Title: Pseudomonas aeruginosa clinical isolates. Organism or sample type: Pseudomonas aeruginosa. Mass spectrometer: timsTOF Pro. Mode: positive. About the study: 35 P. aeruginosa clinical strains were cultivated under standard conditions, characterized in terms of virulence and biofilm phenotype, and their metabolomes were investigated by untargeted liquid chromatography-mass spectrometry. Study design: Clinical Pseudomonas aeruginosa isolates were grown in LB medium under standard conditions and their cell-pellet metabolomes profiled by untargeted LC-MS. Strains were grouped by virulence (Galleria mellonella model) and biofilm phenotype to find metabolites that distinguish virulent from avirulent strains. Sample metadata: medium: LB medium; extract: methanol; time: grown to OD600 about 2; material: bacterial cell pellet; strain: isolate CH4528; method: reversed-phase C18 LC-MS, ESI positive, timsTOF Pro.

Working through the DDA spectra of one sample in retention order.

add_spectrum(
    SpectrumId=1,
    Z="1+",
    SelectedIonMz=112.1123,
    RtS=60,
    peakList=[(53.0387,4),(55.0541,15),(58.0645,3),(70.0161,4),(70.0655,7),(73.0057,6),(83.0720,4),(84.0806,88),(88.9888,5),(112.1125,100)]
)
The ion is C7H14N+.
Peaks:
- 53.0387 C4H5+
- 55.0541 C4H7+
- 70.0655 C4H8N+
- 84.0806 C5H10N+
- 112.1125 C7H14N+ (precursor)
Possible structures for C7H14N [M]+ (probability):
- 4-azoniaspiro[3.4]octane, C1CC[N+]2(C1)CCC2 0.15
- other 0.85

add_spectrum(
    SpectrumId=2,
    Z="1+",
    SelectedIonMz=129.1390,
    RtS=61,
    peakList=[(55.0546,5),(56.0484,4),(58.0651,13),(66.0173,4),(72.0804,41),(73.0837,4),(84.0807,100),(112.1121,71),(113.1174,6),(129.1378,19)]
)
The ion is C7H17N2+. Class: Organonitrogen compounds.
Peaks:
- 55.0546 C4H7+
- 58.0651 C3H8N+
- 72.0804 C4H10N+
- 84.0807 C5H10N+
- 112.1121 C7H14N+
- 129.1378 C7H17N2+ (precursor)
Possible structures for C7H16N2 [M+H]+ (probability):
- 3-pyrrolidin-1-ylpropan-1-amine, NCCCN1CCCC1 0.38
- other 0.62

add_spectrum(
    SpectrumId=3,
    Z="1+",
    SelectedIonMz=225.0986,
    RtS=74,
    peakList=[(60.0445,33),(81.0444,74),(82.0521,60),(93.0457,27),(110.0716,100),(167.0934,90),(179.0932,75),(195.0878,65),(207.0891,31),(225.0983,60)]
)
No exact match. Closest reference: Ser-His, NC(CO)C(=O)NC(Cc1cnc[nH]1)C(=O)O ([M+H]+ 243.1088), shifted by -18.0106 (-H2O). That gives C9H13N4O3+. The formula is firmer than the structure.
Peaks:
- 60.0445 C2H6NO+
- 81.0444 C4H5N2+
- 93.0457 C5H5N2+
- 110.0716 C5H8N3+
- 167.0934 C7H11N4O+
- 179.0932 C8H11N4O+
- 195.0878 C8H11N4O2+
- 225.0983 C9H13N4O3+ (precursor)

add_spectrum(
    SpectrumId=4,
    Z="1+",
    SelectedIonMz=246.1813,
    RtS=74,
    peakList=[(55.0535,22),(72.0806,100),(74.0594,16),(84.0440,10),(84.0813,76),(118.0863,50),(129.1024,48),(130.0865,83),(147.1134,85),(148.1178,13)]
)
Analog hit: isoleucyl-lysine | CCC(C)C(N)C(=O)NC(CCCCN)C(=O)O | [M+H]+ | delta -14.0157 | -CH2. Formula C11H23N3O3, [M+H]+. Likely change: one CH2 fewer (demethylated form or lower homolog). Treat the relationship as a lead only.
Peaks:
- 55.0535 C4H7+
- 72.0806 C4H10N+
- 74.0594 C3H8NO+
- 84.0440 C4H6NO+
- 84.0813 C5H10N+
- 118.0863 C5H12NO2+
- 129.1024 C6H13N2O+
- 130.0865 C6H12NO2+
- 147.1134 C6H15N2O2+

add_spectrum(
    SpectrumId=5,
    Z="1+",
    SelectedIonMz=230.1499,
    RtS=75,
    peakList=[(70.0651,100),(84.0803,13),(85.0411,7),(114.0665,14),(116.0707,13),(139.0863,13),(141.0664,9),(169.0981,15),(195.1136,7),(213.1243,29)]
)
Best ion formula, uncertain: C10H20N3O3+.
Peaks:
- 70.0651 C4H8N+
- 84.0803 C5H10N+
- 114.0665 C4H8N3O+
- 116.0707 C5H10NO2+
- 139.0863 C7H11N2O+
- 141.0664 C6H9N2O2+
- 169.0981 C8H13N2O2+
- 195.1136 C10H15N2O2+
- 213.1243 C10H17N2O3+

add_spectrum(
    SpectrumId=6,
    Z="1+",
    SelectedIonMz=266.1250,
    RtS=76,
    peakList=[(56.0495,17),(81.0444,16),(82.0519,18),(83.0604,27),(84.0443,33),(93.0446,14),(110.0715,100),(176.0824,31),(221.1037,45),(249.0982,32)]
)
C11H16N5O3+; most likely C11H15N5O3 as [M+H]+. No structure assigned. Class: Carboxylic acids and derivatives.
Peaks:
- 56.0495 C3H6N+
- 81.0444 C4H5N2+
- 83.0604 C4H7N2+
- 84.0443 C4H6NO+
- 93.0446 C5H5N2+
- 110.0715 C5H8N3+
- 176.0824 C9H10N3O+
- 221.1037 C10H13N4O2+
- 249.0982 C11H13N4O3+
Possible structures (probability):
- NC(=O)CCC1NC(=O)C(Cc2cnc[nH]2)NC1=O as [M+H]+ (in silico) 0.16
- NC(=O)C(Cc1cnc[nH]1)NC(=O)C1CCC(=O)N1 as [M+H]+ 0.06
- glutaminylhistidine, NC(=O)CCC(N)C(=O)NC(Cc1cnc[nH]1)C(=O)O as [M+H-H2O]+ 0.03
- other 0.75

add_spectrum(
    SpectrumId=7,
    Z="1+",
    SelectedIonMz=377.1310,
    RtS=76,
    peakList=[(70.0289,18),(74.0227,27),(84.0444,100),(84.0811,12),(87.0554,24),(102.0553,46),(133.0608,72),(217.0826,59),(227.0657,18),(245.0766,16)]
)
C13H21N4O9+; most likely C13H20N4O9 as [M+H]+. No structure assigned.
Peaks:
- 70.0289 C3H4NO+
- 84.0444 C4H6NO+
- 84.0811 C5H10N+
- 87.0554 C3H7N2O+
- 102.0553 C4H8NO2+
- 133.0608 C4H9N2O3+
- 217.0826 C8H13N2O5+
- 227.0657 C9H11N2O5+
- 245.0766 C9H13N2O6+
Possible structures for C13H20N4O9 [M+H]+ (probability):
- Asp-Glu-Asn, NC(=O)CC(NC(=O)C(CCC(=O)O)NC(=O)C(N)CC(=O)O)C(=O)O 0.46
- Glu-Asp-Asn, NC(=O)CC(NC(=O)C(CC(=O)O)NC(=O)C(N)CCC(=O)O)C(=O)O 0.03
- other 0.51

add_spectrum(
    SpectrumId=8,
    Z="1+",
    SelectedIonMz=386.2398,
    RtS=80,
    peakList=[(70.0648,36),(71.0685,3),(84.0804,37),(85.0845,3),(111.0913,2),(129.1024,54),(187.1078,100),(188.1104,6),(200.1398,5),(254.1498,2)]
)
C17H32N5O5+; most likely C17H31N5O5 as [M+H]+. No structure assigned. Class: Polypeptides.
Peaks:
- 70.0648 C4H8N+
- 84.0804 C5H10N+
- 129.1024 C6H13N2O+
- 187.1078 C8H15N2O3+
- 200.1398 C9H18N3O2+
Possible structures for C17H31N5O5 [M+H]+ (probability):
- CC(NC(=O)C1CCCN1C(=O)C(C)NC(=O)C(N)CCCCN)C(=O)O (in silico) 0.14
- CC(N)C(=O)NC(CCCCN)C(=O)N1CCCC1C(=O)NC(C)C(=O)O (in silico) 0.03
- other 0.83

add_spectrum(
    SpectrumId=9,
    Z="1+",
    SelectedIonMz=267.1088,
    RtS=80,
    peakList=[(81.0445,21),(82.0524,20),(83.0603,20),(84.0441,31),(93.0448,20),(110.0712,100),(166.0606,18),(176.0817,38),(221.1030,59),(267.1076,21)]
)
The ion is C11H15N4O4+. Class: Carboxylic acids and derivatives.
Peaks:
- 81.0445 C4H5N2+
- 83.0603 C4H7N2+
- 84.0441 C4H6NO+
- 93.0448 C5H5N2+
- 110.0712 C5H8N3+
- 166.0606 C7H8N3O2+
- 176.0817 C9H10N3O+
- 221.1030 C10H13N4O2+
- 267.1076 C11H15N4O4+ (precursor)
Possible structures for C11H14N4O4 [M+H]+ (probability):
- O=C(O)CCC1NC(=O)C(Cc2cnc[nH]2)NC1=O (in silico) 0.08
- O=C1CCC(C(=O)NC(Cc2cnc[nH]2)C(=O)O)N1 0.03
- other 0.89

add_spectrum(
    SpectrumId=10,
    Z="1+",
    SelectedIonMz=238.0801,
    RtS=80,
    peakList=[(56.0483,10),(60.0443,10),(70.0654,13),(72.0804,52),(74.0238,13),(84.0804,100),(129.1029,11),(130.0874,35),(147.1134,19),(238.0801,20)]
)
The ion is C8H13N3NaO4+. Another ion of the same compound would help confirm this.
Peaks:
- 60.0443 C2H6NO+
- 70.0654 C4H8N+
- 72.0804 C4H10N+
- 74.0238 C2H4NO2+
- 84.0804 C5H10N+
- 129.1029 C6H13N2O+
- 238.0801 C8H13N3NaO4+ (precursor)

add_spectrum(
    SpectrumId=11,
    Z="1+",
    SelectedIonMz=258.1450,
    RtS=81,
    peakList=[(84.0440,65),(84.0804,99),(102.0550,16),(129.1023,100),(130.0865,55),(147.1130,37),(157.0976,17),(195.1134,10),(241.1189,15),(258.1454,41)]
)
The ion is C11H20N3O4+. Class: Carboxylic acids and derivatives.
Peaks:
- 84.0440 C4H6NO+
- 84.0804 C5H10N+
- 102.0550 C4H8NO2+
- 129.1023 C6H13N2O+
- 130.0865 C6H12NO2+
- 147.1130 C6H15N2O2+
- 157.0976 C7H13N2O2+
- 195.1134 C10H15N2O2+
- 241.1189 C11H17N2O4+
- 258.1454 C11H20N3O4+ (precursor)

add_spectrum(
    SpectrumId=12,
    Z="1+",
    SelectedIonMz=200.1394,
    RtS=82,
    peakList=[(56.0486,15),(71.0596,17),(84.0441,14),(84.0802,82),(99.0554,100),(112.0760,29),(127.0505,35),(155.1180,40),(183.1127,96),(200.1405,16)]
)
The ion is C9H18N3O2+. Class: Carboxylic acids and derivatives.
Peaks:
- 56.0486 C3H6N+
- 71.0596 C3H7N2+
- 84.0441 C4H6NO+
- 84.0802 C5H10N+
- 99.0554 C4H7N2O+
- 112.0760 C6H10NO+
- 127.0505 C5H7N2O2+
- 155.1180 C8H15N2O+
- 183.1127 C9H15N2O2+
- 200.1405 C9H18N3O2+ (precursor)
Possible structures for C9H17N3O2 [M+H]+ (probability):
- 3-(4-aminobutyl)-6-methylpiperazine-2,5-dione, CC1NC(=O)C(CCCCN)NC1=O 0.27
- other 0.73

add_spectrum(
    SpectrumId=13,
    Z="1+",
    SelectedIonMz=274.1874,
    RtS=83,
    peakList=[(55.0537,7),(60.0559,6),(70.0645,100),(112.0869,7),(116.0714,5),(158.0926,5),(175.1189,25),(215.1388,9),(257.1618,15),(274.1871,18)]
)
C11H24N5O3+; most likely C11H23N5O3 as [M+H]+. No structure assigned. Class: Carboxylic acids and derivatives.
Peaks:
- 55.0537 C4H7+
- 70.0645 C4H8N+
- 112.0869 C5H10N3+
- 116.0714 C5H10NO2+
- 158.0926 C6H12N3O2+
- 175.1189 C6H15N4O2+
- 215.1388 C10H19N2O3+
- 257.1618 C11H21N4O3+
- 274.1871 C11H24N5O3+ (precursor)
Possible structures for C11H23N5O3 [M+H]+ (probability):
- Arg-Val, CC(C)C(NC(=O)C(N)CCCNC(=N)N)C(=O)O 0.20
- other 0.80

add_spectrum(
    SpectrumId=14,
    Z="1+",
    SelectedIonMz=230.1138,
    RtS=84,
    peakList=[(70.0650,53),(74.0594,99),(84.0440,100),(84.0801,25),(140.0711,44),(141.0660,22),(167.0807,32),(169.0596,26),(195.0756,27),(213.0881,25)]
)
The ion is C9H16N3O4+.
Peaks:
- 70.0650 C4H8N+
- 74.0594 C3H8NO+
- 84.0440 C4H6NO+
- 84.0801 C5H10N+
- 140.0711 C7H10NO2+
- 141.0660 C6H9N2O2+
- 167.0807 C8H11N2O2+
- 213.0881 C9H13N2O4+

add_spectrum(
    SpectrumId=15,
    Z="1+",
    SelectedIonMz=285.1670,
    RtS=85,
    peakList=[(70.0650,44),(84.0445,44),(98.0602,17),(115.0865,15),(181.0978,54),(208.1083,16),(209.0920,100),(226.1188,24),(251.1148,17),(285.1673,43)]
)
C11H21N6O3+; most likely C11H20N6O3 as [M+H]+. No structure assigned. Class: Carboxylic acids and derivatives.
Peaks:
- 70.0650 C4H8N+
- 84.0445 C4H6NO+
- 98.0602 C5H8NO+
- 115.0865 C5H11N2O+
- 181.0978 C9H13N2O2+
- 208.1083 C10H14N3O2+
- 226.1188 C10H16N3O3+
- 285.1673 C11H21N6O3+ (precursor)
Possible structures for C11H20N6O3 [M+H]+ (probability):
- N=C(N)NCCCC1NC(=O)C(CCC(N)=O)NC1=O (in silico) 0.14
- other 0.86

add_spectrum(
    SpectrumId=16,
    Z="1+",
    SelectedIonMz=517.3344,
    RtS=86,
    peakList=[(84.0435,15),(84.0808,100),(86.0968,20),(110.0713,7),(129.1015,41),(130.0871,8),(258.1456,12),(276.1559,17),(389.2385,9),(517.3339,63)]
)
C23H45N6O7+; most likely C23H44N6O7 as [M+H]+. No structure assigned. Class: Polypeptides.
Peaks:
- 84.0808 C5H10N+
- 86.0968 C5H12N+
- 110.0713 C5H8N3+
- 130.0871 C6H12NO2+
- 258.1456 C11H20N3O4+
- 276.1559 C11H22N3O5+
- 389.2385 C17H33N4O6+
- 517.3339 C23H45N6O7+ (precursor)

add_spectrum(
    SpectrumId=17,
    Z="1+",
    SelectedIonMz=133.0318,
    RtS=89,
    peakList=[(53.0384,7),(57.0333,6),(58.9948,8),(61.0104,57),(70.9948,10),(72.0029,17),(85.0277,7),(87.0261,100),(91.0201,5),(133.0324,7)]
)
C5H9O2S+; most likely C5H8O2S as [M+H]+. No structure assigned.
Peaks:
- 53.0384 C4H5+
- 57.0333 C3H5O+
- 58.9948 C2H3S+
- 61.0104 C2H5S+
- 70.9948 C3H3S+
- 85.0277 C4H5O2+
- 87.0261 C4H7S+
- 133.0324 C5H9O2S+ (precursor)
Possible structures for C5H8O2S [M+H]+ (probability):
- 3-methylsulfanyloxolan-2-one, CSC1CCOC1=O 0.42
- other 0.58

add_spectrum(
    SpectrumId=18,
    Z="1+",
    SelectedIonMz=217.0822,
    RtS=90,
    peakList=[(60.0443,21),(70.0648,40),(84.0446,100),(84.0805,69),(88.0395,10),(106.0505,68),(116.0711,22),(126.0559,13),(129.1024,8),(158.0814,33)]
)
C8H13N2O5+; most likely C8H12N2O5 as [M+H]+. No structure assigned. Class: Carboxylic acids and derivatives.
Peaks:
- 60.0443 C2H6NO+
- 70.0648 C4H8N+
- 84.0446 C4H6NO+
- 84.0805 C5H10N+
- 88.0395 C3H6NO2+
- 106.0505 C3H8NO3+
- 116.0711 C5H10NO2+
- 126.0559 C6H8NO2+
- 129.1024 C6H13N2O+
- 158.0814 C7H12NO3+
Possible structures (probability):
- O=C1CCC(C(=O)NC(CO)C(=O)O)N1 as [M+H]+ 0.43
- H-glu-ser-oh, NC(CCC(=O)O)C(=O)NC(CO)C(=O)O as [M+H-H2O]+ 0.07
- other 0.50

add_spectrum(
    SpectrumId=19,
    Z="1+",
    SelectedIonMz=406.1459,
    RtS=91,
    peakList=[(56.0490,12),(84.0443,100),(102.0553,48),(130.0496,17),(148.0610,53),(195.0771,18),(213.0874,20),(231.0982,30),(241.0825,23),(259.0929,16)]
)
C15H24N3O10+; most likely C15H23N3O10 as [M+H]+. No structure assigned.
Peaks:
- 56.0490 C3H6N+
- 84.0443 C4H6NO+
- 102.0553 C4H8NO2+
- 130.0496 C5H8NO3+
- 148.0610 C5H10NO4+
- 195.0771 C9H11N2O3+
- 213.0874 C9H13N2O4+
- 231.0982 C9H15N2O5+
- 241.0825 C10H13N2O5+
- 259.0929 C10H15N2O6+
Possible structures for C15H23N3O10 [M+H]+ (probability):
- H-Glu-Glu-Glu-OH, NC(CCC(=O)O)C(=O)NC(CCC(=O)O)C(=O)NC(CCC(=O)O)C(=O)O 0.49
- NC(CCC(=O)O)C(=O)OC(=O)CCC(N)C(=O)OC(=O)C(N)CCC(=O)O 0.03
- other 0.48

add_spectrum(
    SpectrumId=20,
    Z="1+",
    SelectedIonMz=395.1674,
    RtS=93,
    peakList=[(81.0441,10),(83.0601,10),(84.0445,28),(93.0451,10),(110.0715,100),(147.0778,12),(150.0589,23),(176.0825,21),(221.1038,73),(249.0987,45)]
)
C16H23N6O6+; most likely C16H22N6O6 as [M+H]+. No structure assigned. Class: Polypeptides.
Peaks:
- 81.0441 C4H5N2+
- 83.0601 C4H7N2+
- 84.0445 C4H6NO+
- 93.0451 C5H5N2+
- 110.0715 C5H8N3+
- 176.0825 C9H10N3O+
- 221.1038 C10H13N4O2+
- 249.0987 C11H13N4O3+
Possible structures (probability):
- NC(=O)CCC(NC(=O)C(Cc1cnc[nH]1)NC(=O)C1CCC(=O)N1)C(=O)O as [M+H]+ (in silico) 0.17
- NC(=O)CCC(NC(=O)C(Cc1cnc[nH]1)NC(=O)C(N)CCC(=O)O)C(=O)O as [M+H-H2O]+ 0.11
- other 0.72

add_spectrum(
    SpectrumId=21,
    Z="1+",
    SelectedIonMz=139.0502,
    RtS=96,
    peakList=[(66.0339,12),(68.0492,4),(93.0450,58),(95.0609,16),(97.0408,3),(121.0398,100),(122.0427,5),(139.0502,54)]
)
[M+H]+, C6H6N2O2, O=C(O)C=Cc1c[nH]cn1, Urocanic acid [level 2] Regioisomers cannot be ruled out by MS2. Class: Azoles.
Peaks:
- 66.0339 C4H4N+
- 68.0492 C4H6N+
- 93.0450 C5H5N2+
- 95.0609 C5H7N2+
- 121.0398 C6H5N2O+
- 139.0502 C6H7N2O2+ (precursor)

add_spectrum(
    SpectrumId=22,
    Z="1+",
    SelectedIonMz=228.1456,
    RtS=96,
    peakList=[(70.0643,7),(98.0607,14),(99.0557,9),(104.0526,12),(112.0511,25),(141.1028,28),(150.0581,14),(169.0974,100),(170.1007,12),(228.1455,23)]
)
C9H18N5O2+; most likely C9H17N5O2 as [M+H]+. No structure assigned. Class: Carboxylic acids and derivatives.
Peaks:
- 70.0643 C4H8N+
- 98.0607 C5H8NO+
- 99.0557 C4H7N2O+
- 112.0511 C4H6N3O+
- 141.1028 C7H13N2O+
- 169.0974 C8H13N2O2+
- 228.1455 C9H18N5O2+ (precursor)

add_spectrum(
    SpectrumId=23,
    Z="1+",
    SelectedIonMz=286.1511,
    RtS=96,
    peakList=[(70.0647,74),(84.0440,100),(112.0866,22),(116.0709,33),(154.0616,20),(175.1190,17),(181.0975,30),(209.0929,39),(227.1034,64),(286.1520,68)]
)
C11H20N5O4+; most likely C11H19N5O4 as [M+H]+. No structure assigned. Class: Carboxylic acids and derivatives.
Peaks:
- 70.0647 C4H8N+
- 84.0440 C4H6NO+
- 112.0866 C5H10N3+
- 116.0709 C5H10NO2+
- 154.0616 C6H8N3O2+
- 175.1190 C6H15N4O2+
- 181.0975 C9H13N2O2+
- 209.0929 C10H13N2O3+
- 227.1034 C10H15N2O4+
- 286.1520 C11H20N5O4+ (precursor)
Possible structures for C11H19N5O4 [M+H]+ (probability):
- NC(N)=NCCCC(NC(=O)C1CCC(=O)N1)C(=O)O 0.16
- other 0.84

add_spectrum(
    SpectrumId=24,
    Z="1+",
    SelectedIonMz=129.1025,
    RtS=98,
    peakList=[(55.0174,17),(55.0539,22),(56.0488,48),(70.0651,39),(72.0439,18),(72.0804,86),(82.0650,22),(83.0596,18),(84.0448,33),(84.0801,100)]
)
The ion is C6H13N2O+. Possibly formed in the source.
Peaks:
- 55.0174 C3H3O+
- 55.0539 C4H7+
- 56.0488 C3H6N+
- 70.0651 C4H8N+
- 72.0439 C3H6NO+
- 72.0804 C4H10N+
- 82.0650 C5H8N+
- 83.0596 C4H7N2+
- 84.0448 C4H6NO+
- 84.0801 C5H10N+

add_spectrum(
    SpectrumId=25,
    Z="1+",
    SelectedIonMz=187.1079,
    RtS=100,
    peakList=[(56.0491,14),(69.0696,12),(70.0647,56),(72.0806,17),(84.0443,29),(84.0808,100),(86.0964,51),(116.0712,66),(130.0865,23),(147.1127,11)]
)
C8H15N2O3+; most likely C8H14N2O3 as [M+H]+. No structure assigned. Class: Carboxylic acids and derivatives.
Peaks:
- 56.0491 C3H6N+
- 69.0696 C5H9+
- 70.0647 C4H8N+
- 72.0806 C4H10N+
- 84.0443 C4H6NO+
- 84.0808 C5H10N+
- 86.0964 C5H12N+
- 116.0712 C5H10NO2+
- 130.0865 C6H12NO2+
Possible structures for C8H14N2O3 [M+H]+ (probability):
- Alanyl-proline, CC(N)C(=O)N1CCCC1C(=O)O 0.46
- other 0.54

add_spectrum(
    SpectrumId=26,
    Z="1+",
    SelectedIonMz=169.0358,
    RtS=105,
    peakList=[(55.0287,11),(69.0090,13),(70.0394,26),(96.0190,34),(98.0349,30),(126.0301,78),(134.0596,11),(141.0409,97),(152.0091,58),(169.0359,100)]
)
Level 3: C5H4N4O3 | [M+H]+ | Uric acid or isomer | O=c1[nH]c(=O)c2[nH]c(=O)[nH]c2[nH]1. Class: Imidazopyrimidines.
Peaks:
- 55.0287 C2H3N2+
- 69.0090 C2HN2O+
- 96.0190 C3H2N3O+
- 98.0349 C3H4N3O+
- 126.0301 C4H4N3O2+
- 141.0409 C4H5N4O2+
- 169.0359 C5H5N4O3+ (precursor)

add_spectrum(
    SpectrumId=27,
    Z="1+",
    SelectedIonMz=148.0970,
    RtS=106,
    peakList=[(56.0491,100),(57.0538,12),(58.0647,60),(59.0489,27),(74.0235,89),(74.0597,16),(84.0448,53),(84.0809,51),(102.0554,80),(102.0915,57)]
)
The ion is C6H14NO3+. Class: Carboxylic acids and derivatives.
Peaks:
- 56.0491 C3H6N+
- 58.0647 C3H8N+
- 59.0489 C3H7O+
- 74.0235 C2H4NO2+
- 74.0597 C3H8NO+
- 84.0448 C4H6NO+
- 84.0809 C5H10N+
- 102.0554 C4H8NO2+
- 102.0915 C5H12NO+

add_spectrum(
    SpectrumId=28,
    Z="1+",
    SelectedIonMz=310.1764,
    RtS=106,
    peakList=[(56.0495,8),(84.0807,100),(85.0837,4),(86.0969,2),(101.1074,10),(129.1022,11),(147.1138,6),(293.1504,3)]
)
C15H24N3O4+; most likely C15H23N3O4 as [M+H]+. No structure assigned. Class: Carboxylic acids and derivatives.
Peaks:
- 56.0495 C3H6N+
- 84.0807 C5H10N+
- 101.1074 C5H13N2+
- 129.1022 C6H13N2O+
- 147.1138 C6H15N2O2+
Possible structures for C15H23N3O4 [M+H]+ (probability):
- H-Lys-Tyr-OH, NCCCCC(N)C(=O)NC(Cc1ccc(O)cc1)C(=O)O 0.49
- tyrosyllysine, NCCCCC(NC(=O)C(N)Cc1ccc(O)cc1)C(=O)O 0.07
- other 0.44

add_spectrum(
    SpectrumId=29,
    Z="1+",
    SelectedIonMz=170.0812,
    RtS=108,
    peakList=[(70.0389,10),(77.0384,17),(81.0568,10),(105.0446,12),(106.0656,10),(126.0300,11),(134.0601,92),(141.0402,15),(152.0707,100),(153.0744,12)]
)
C8H12NO3+; most likely C8H11NO3 as [M+H]+. No structure assigned.
Peaks:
- 77.0384 C6H5+
- 106.0656 C7H8N+
- 134.0601 C8H8NO+
- 152.0707 C8H10NO2+
Possible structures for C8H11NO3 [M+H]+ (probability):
- pyridoxine, Cc1ncc(CO)c(CO)c1O 0.49
- 5,6-bis(hydroxymethyl)-2-methylpyridin-3-ol, Cc1nc(CO)c(CO)cc1O 0.08
- 2,5-bis(hydroxymethyl)-4-methylpyridin-3-ol, Cc1c(CO)cnc(CO)c1O 0.04
- 3,5-bis(hydroxymethyl)-6-methyl-1H-pyridin-2-one, Cc1[nH]c(=O)c(CO)cc1CO 0.04
- [4,5-bis(hydroxymethyl)-3-pyridinyl]methanol, OCc1cncc(CO)c1CO 0.04
- other 0.31

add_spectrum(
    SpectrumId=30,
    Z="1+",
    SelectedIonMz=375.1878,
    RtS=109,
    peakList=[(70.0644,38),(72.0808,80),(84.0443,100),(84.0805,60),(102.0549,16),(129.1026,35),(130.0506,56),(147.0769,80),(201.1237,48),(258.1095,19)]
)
C15H27N4O7+; most likely C15H26N4O7 as [M+H]+. No structure assigned.
Peaks:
- 70.0644 C4H8N+
- 72.0808 C4H10N+
- 84.0443 C4H6NO+
- 84.0805 C5H10N+
- 102.0549 C4H8NO2+
- 129.1026 C6H13N2O+
- 130.0506 C5H8NO3+
- 147.0769 C5H11N2O3+
- 201.1237 C9H17N2O3+
- 258.1095 C10H16N3O5+
